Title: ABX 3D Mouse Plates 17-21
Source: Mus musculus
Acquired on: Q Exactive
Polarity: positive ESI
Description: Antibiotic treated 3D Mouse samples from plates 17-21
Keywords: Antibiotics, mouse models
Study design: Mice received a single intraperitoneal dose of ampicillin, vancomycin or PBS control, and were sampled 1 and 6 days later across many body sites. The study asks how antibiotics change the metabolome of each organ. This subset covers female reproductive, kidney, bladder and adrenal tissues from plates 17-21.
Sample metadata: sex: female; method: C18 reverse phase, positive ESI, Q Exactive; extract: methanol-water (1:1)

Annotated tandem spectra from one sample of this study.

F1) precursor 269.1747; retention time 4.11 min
269.174 (63, C15H25O4+ precursor), 195.138 (23, C12H19O2+ (loss of C3H6O2)), 177.127 (11, C12H17O+ (loss of C3H8O3)), 159.117 (33, C12H15+), 149.133 (61, C11H17+), 135.117 (13, C10H15+), 133.101 (28, C10H13+), 131.085 (24, C10H11+), 121.101 (35, C9H13+), 117.069 (8, C9H9+), 107.085 (48, C8H11+), 97.065 (13, C6H9O+), 95.085 (29, C7H11+), 93.070 (76, C7H9+), 91.054 (25, C7H7+), 83.086 (22, C6H11+), 83.049 (8, C5H7O+), 81.070 (100, C6H9+), 79.054 (32, C6H7+), 69.070 (39, C5H9+), 67.055 (84, C5H7+), 57.034 (36, C3H5O+)
Annotation: Composition C15H25O4+; not identified further. Estimated probability 1.00.

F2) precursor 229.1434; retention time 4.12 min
229.143 (27, C12H21O4+ precursor), 173.118 (29, C9H17O3+ (loss of C3H4O)), 155.106 (14, C9H15O2+ (loss of C3H6O2)), 137.096 (3), 119.085 (8, C9H11+), 111.080 (3), 109.101 (100, C8H13+), 95.085 (4), 92.118 (2), 91.054 (3), 83.086 (4, C6H11+), 81.070 (9, C6H9+), 71.049 (3), 67.055 (60, C5H7+), 59.997 (2), 59.050 (2), 57.034 (13, C3H5O+), 55.055 (2)
Annotation: Ion C12H21O4+, likely [M+H]+ of C12H20O4; structure open. Estimated probability 0.98.

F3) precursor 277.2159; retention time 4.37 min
277.216 (100, C18H29O2+ precursor), 213.923 (18), 165.128 (17, C11H17O+), 163.148 (7, C12H19+), 163.112 (8, C11H15O+), 161.132 (6, C12H17+), 149.132 (11, C11H17+), 147.117 (8, C11H15+), 135.117 (19, C10H15+), 133.101 (9, C10H13+), 131.085 (6, C10H11+), 121.101 (21, C9H13+), 119.085 (12, C9H11+), 109.101 (7, C8H13+), 107.085 (39, C8H11+), 95.085 (18, C7H11+), 95.049 (8, C6H7O+), 93.070 (42, C7H9+), 91.054 (8, C7H7+), 81.070 (33, C6H9+), 79.054 (27, C6H7+), 67.055 (21, C5H7+)
Annotation: Composition C18H29O2+; not identified further. Estimated probability 1.00.

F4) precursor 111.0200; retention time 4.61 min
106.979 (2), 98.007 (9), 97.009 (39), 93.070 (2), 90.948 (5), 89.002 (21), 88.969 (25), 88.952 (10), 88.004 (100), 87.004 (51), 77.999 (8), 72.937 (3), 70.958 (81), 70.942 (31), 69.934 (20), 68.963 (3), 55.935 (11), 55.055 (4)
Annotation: Not annotated.

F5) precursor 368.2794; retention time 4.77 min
368.280 (44, C21H38NO4+ precursor), 350.271 (5), 309.260 (4), 308.257 (100, C19H34NO2+ (loss of C2H4O2)), 291.232 (7, C19H31O2+ (loss of C2H7NO2)), 276.232 (20, C18H30NO+ (loss of C3H8O3)), 259.205 (7, C18H27O+), 191.174 (4), 161.134 (4), 109.969 (4), 107.085 (5, C8H11+), 99.080 (3), 93.070 (12, C7H9+), 81.070 (8, C6H9+), 79.055 (5, C6H7+), 71.086 (6, C5H11+), 69.070 (4, C5H9+), 67.055 (7, C5H7+), 65.908 (3), 60.045 (9, C2H6NO+)
Annotation: Composition C21H38NO4+; not identified further. Estimated probability 1.00.

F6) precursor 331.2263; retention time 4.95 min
331.226 (56, C21H31O3+ precursor), 319.080 (4), 316.286 (4), 308.868 (6), 285.853 (8), 244.992 (3), 244.131 (4), 157.067 (3), 155.902 (4), 131.086 (4, C10H11+), 123.080 (7, C8H11O+), 121.101 (4, C9H13+), 109.065 (87, C7H9O+), 107.086 (5, C8H11+), 97.065 (100, C6H9O+)
Annotation: C21H30O3, [M+H]+: 21-hydroxyprogesterone64-85-7 or an isomer (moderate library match). C12=CC(=O)CCC1(C)C1CCC3(C)C(C(=O)CO)CCC3C1CC2

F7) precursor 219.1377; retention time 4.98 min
219.139 (100, C14H19O2+ precursor), 163.076 (27, C10H11O2+ (loss of C4H8)), 155.934 (13), 131.085 (7, C10H11+ (loss of C4H8O2)), 109.065 (9, C7H9O+), 105.070 (7, C8H9+), 81.037 (6), 73.033 (6)
Annotation: Composition C14H19O2+; not identified further. Estimated probability 0.98.
Ranked candidates for C14H18O2 [M+H]+: 1-[4-hydroxy-3-(3-methylbut-2-enyl)phenyl]propan-1-one, CCC(=O)c1ccc(O)c(CC=C(C)C)c1, p=0.10 | 1-[2-hydroxy-4-methyl-3-(3-methylbut-2-enyl)phenyl]ethanone, CC(=O)c1ccc(C)c(CC=C(C)C)c1O, p=0.03 | something else, p=0.87

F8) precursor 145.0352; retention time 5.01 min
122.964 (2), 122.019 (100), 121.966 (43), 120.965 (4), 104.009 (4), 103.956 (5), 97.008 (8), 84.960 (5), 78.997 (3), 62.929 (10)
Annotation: Unassigned.

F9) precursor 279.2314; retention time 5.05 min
279.231 (100, C18H31O2+ precursor), 261.221 (15, C18H29O+ (loss of H2O)), 237.868 (9), 215.929 (14), 210.922 (9), 192.911 (38), 137.132 (10, C10H17+), 135.117 (12, C10H15+), 133.101 (14, C10H13+), 123.116 (31, C9H15+), 113.096 (41, C7H13O+), 109.101 (44, C8H13+), 107.085 (10, C8H11+), 97.101 (11, C7H13+), 95.085 (69, C7H11+), 93.070 (15, C7H9+), 85.101 (33, C6H13+), 81.070 (91, C6H9+), 79.055 (9, C6H7+), 69.070 (13, C5H9+), 67.055 (62, C5H7+), 57.070 (33, C4H9+)
Annotation: Composition C18H31O2+; not identified further. Estimated probability 1.00.

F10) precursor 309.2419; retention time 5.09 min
309.243 (33, C19H33O3+ precursor), 277.216 (100, C18H29O2+ (loss of CH4O)), 165.128 (26, C11H17O+), 151.111 (36, C10H15O+), 135.116 (40, C10H15+), 133.102 (24, C10H13+), 123.080 (49, C8H11O+), 121.102 (22, C9H13+), 121.065 (25, C8H9O+), 113.097 (25, C7H13O+), 109.101 (29, C8H13+), 107.085 (36, C8H11+), 99.080 (48, C6H11O+), 95.086 (55, C7H11+), 93.070 (57, C7H9+), 85.102 (22, C6H13+), 83.086 (24, C6H11+), 81.070 (62, C6H9+), 79.055 (36, C6H7+), 71.086 (40, C5H11+), 69.070 (33, C5H9+), 67.055 (38, C5H7+)
Annotation: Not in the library, but it fragments like FA 18:3;O offset by +14.0157 = +CH2. Formula C19H32O3, [M+H]+. Reads as one more CH2 (methylated form or homolog). The formula is firmer than the structure.

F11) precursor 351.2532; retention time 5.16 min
351.252 (78, C21H35O4+ precursor), 277.216 (83, C18H29O2+ (loss of C3H6O2)), 161.132 (47, C12H17+), 151.112 (52, C10H15O+), 149.133 (31, C11H17+), 147.117 (30, C11H15+), 135.117 (37, C10H15+), 133.101 (33, C10H13+), 121.101 (35, C9H13+), 119.085 (35, C9H11+), 109.101 (46, C8H13+), 107.086 (69, C8H11+), 105.070 (43, C8H9+), 99.080 (55, C6H11O+), 95.086 (64, C7H11+), 93.070 (60, C7H9+), 83.086 (30, C6H11+), 81.070 (81, C6H9+), 79.055 (44, C6H7+), 71.086 (67, C5H11+), 69.070 (38, C5H9+), 67.055 (100, C5H7+)
Annotation: Composition C21H35O4+; not identified further. Estimated probability 1.00.

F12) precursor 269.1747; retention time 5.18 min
269.174 (63, C15H25O4+ precursor), 195.138 (16, C12H19O2+ (loss of C3H6O2)), 177.127 (13, C12H17O+ (loss of C3H8O3)), 159.117 (26, C12H15+), 149.132 (51, C11H17+), 135.117 (15, C10H15+), 133.101 (24, C10H13+), 131.086 (17, C10H11+), 121.101 (24, C9H13+), 117.069 (13, C9H9+), 107.086 (40, C8H11+), 97.065 (18, C6H9O+), 95.085 (26, C7H11+), 93.070 (70, C7H9+), 91.054 (18, C7H7+), 83.086 (25, C6H11+), 81.070 (100, C6H9+), 79.054 (27, C6H7+), 69.070 (21, C5H9+), 67.055 (64, C5H7+), 57.034 (22, C3H5O+), 55.055 (11, C4H7+)
Annotation: Composition C15H25O4+; not identified further. Estimated probability 1.00.

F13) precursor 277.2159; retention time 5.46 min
277.216 (100, C18H29O2+ precursor), 259.205 (8, C18H27O+ (loss of H2O)), 241.194 (7, C18H25+ (loss of 2 H2O)), 163.112 (8, C11H15O+), 161.132 (7, C12H17+), 149.133 (15, C11H17+), 147.117 (15, C11H15+), 145.101 (7, C11H13+), 135.116 (30, C10H15+), 133.101 (8, C10H13+), 121.101 (22, C9H13+), 109.101 (12, C8H13+), 107.086 (34, C8H11+), 105.070 (6, C8H9+), 95.086 (16, C7H11+), 93.070 (39, C7H9+), 91.054 (8, C7H7+), 81.070 (27, C6H9+), 79.054 (15, C6H7+), 71.086 (18, C5H11+), 69.070 (7, C5H9+), 67.055 (22, C5H7+)
Annotation: Composition C18H29O2+; not identified further. Estimated probability 1.00.

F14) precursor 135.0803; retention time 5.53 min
135.081 (11, C9H11O+ precursor), 117.960 (2), 109.065 (4), 108.089 (5), 107.086 (100, C8H11+ (loss of CO)), 107.050 (2), 105.070 (11, C8H9+ (loss of CH2O)), 93.070 (4, C7H9+ (loss of C2H2O)), 91.054 (13, C7H7+ (loss of C2H4O)), 79.055 (7, C6H7+ (loss of C3H4O)), 76.933 (2), 72.938 (2), 67.055 (2), 65.039 (3), 55.935 (3)
Annotation: Composition C9H11O+; not identified further. Likely class: Benzene and substituted derivatives. May be an in-source fragment. Estimated probability 1.00.

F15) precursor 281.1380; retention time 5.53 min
135.080 (100, C9H11O+), 124.120 (5), 107.086 (49, C8H11+), 106.964 (6), 90.100 (6), 85.029 (12, C4H5O2+), 83.049 (10, C5H7O+), 81.070 (7, C6H9+), 69.034 (32, C4H5O+), 61.029 (8, C2H5O2+), 57.034 (12, C3H5O+)
Annotation: Composition C15H21O5+; not identified further. Estimated probability 1.00.
Ranked candidates for C15H22O6 [M+H-H2O]+: Cc1ccc(C2OC(CO)C(O)C(C(O)CO)O2)cc1C, p=0.27 | Cc1ccc(C2OCC(O)C(C(O)C(O)CO)O2)cc1C, p=0.09 | Cc1ccc(C2OCC(O)C(C(O)C(O)CO)O2)c(C)c1, p=0.07 | something else, p=0.57

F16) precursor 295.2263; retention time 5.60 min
295.226 (100, C18H31O3+ precursor), 277.216 (97, C18H29O2+ (loss of H2O)), 231.899 (22), 147.116 (30, C11H15+), 139.112 (23, C9H15O+), 135.117 (27, C10H15+), 133.101 (38, C10H13+), 121.101 (38, C9H13+), 119.086 (26, C9H11+), 111.081 (38, C7H11O+), 109.101 (31, C8H13+), 107.085 (37, C8H11+), 95.085 (59, C7H11+), 95.049 (21, C6H7O+), 93.070 (54, C7H9+), 83.086 (36, C6H11+), 81.070 (67, C6H9+), 79.054 (35, C6H7+), 71.086 (25, C5H11+), 69.070 (32, C5H9+), 67.055 (52, C5H7+), 55.055 (24, C4H7+)
Annotation: Composition C18H31O3+; not identified further. Estimated probability 1.00.

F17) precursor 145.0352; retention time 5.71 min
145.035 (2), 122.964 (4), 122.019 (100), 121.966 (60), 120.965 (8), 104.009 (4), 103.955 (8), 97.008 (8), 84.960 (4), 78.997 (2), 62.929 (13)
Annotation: Unassigned.

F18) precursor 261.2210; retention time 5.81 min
261.221 (100, C18H29O+ precursor), 243.211 (31, C18H27+ (loss of H2O)), 237.909 (12), 187.149 (10), 173.132 (11, C13H17+ (loss of C5H12O)), 161.132 (13, C12H17+), 159.117 (8, C12H15+), 149.132 (15, C11H17+), 147.116 (11, C11H15+), 145.102 (10, C11H13+), 135.117 (33, C10H15+), 133.102 (11, C10H13+), 121.101 (43, C9H13+), 107.085 (31, C8H11+), 105.070 (11, C8H9+), 95.085 (26, C7H11+), 93.070 (47, C7H9+), 91.054 (11, C7H7+), 84.960 (8), 81.070 (38, C6H9+), 79.054 (35, C6H7+), 67.055 (13, C5H7+)
Annotation: Composition C18H29O+; not identified further. Estimated probability 1.00.

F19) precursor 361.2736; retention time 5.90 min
361.274 (27, C23H37O3+ precursor), 203.179 (26, C15H23+), 157.101 (19, C12H13+), 147.117 (19, C11H15+), 133.101 (44, C10H13+), 131.085 (23, C10H11+), 129.055 (37, C6H9O3+), 121.101 (35, C9H13+), 119.085 (74, C9H11+), 117.070 (23, C9H9+), 109.101 (23, C8H13+), 107.085 (40, C8H11+), 105.070 (60, C8H9+), 95.085 (84, C7H11+), 93.070 (78, C7H9+), 91.054 (97, C7H7+), 81.070 (80, C6H9+), 79.054 (73, C6H7+), 69.070 (38, C5H9+), 67.055 (100, C5H7+), 57.034 (33, C3H5O+), 55.055 (22, C4H7+)
Annotation: Composition C23H37O3+; not identified further. Estimated probability 1.00.

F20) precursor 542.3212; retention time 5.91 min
542.323 (8, C26H50NNaO7P+ precursor), 484.250 (6), 483.248 (25, C23H41NaO7P+ (loss of C3H9N)), 359.255 (2), 337.274 (23, C21H37O3+), 146.982 (100, C2H5NaO4P+), 109.101 (3), 104.107 (5, C5H14NO+), 95.085 (8, C7H11+), 86.096 (34, C5H12N+), 83.086 (3), 81.070 (10, C6H9+), 69.070 (7, C5H9+), 67.055 (8, C5H7+)
Annotation: Ion C26H50NNaO7P+, likely [M+Na]+ of C26H50NO7P; structure open. Estimated probability 0.96.

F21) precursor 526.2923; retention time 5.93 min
386.280 (9, C21H41NO3P+), 385.273 (100, C25H37O3+), 159.117 (4), 145.101 (5, C11H13+), 133.102 (9, C10H13+), 131.086 (17, C10H11+), 129.070 (4), 125.000 (4), 121.101 (4), 119.086 (19, C9H11+), 117.070 (11, C9H9+), 107.086 (14, C8H11+), 105.070 (21, C8H9+), 95.086 (24, C7H11+), 93.070 (35, C7H9+), 91.054 (30, C7H7+), 86.097 (21), 81.070 (24, C6H9+), 79.054 (30, C6H7+), 67.055 (33, C5H7+), 57.034 (4, C3H5O+), 55.055 (5, C4H7+)
Annotation: Fragments are those of a lysophosphatidylethanolamine. Mass fits LPE 22:6, C27H44NO7P, as [M+H]+.

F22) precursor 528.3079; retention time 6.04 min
388.294 (20), 387.290 (100, C25H39O3+), 131.086 (6, C10H11+), 121.101 (5, C9H13+), 119.086 (8, C9H11+), 107.940 (4), 107.085 (7, C8H11+), 105.070 (11, C8H9+), 95.086 (21, C7H11+), 93.070 (20, C7H9+), 91.054 (25, C7H7+), 81.070 (24, C6H9+), 79.054 (10, C6H7+), 69.070 (8, C5H9+), 67.055 (24, C5H7+), 55.055 (5, C4H7+)
Annotation: Lipid: LPE 22:5 (C27H46NO7P, [M+H]+). Double-bond position and branching are not determined.

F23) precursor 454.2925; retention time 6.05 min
360.747 (2), 314.277 (9), 313.273 (100, C19H37O3+), 220.813 (2), 109.983 (2), 109.101 (3), 103.076 (2), 95.085 (11, C7H11+), 85.101 (10, C6H13+), 83.086 (3), 81.070 (4), 71.086 (15, C5H11+), 69.070 (3), 57.070 (17, C4H9+), 57.034 (3)
Annotation: Level 3: LPE 16:0 | C21H44NO7P | [M+H]+.

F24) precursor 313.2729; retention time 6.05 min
313.273 (100, C19H37O3+ precursor), 271.984 (5), 259.065 (5), 257.248 (7, C16H33O2+ (loss of C3H4O)), 248.901 (4), 233.816 (5), 109.101 (18, C8H13+), 99.117 (4, C7H15+), 97.101 (8, C7H13+), 95.086 (24, C7H11+), 85.101 (37, C6H13+), 83.086 (21, C6H11+), 81.070 (22, C6H9+), 71.086 (53, C5H11+), 69.070 (10, C5H9+), 67.055 (6, C5H7+), 60.081 (3), 57.070 (68, C4H9+), 57.034 (25, C3H5O+), 55.055 (4, C4H7+)
Annotation: Composition C19H37O3+; not identified further. May be an in-source fragment. Estimated probability 1.00.

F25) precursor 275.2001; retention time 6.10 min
275.200 (100, C18H27O2+ precursor), 257.190 (7, C18H25O+ (loss of H2O)), 226.893 (5), 201.164 (16, C15H21+ (loss of C3H6O2)), 173.132 (4, C13H17+), 161.132 (6, C12H17+), 159.117 (12, C12H15+), 147.117 (15, C11H15+), 145.101 (13, C11H13+), 133.101 (25, C10H13+), 131.086 (7, C10H11+), 121.101 (4, C9H13+), 119.085 (18, C9H11+), 117.070 (5, C9H9+), 107.085 (5, C8H11+), 106.086 (6), 105.070 (22, C8H9+), 95.085 (5, C7H11+), 93.070 (5, C7H9+), 91.054 (11, C7H7+), 83.085 (4, C6H11+), 81.070 (4, C6H9+)
Annotation: Composition C18H27O2+; not identified further. Estimated probability 1.00.
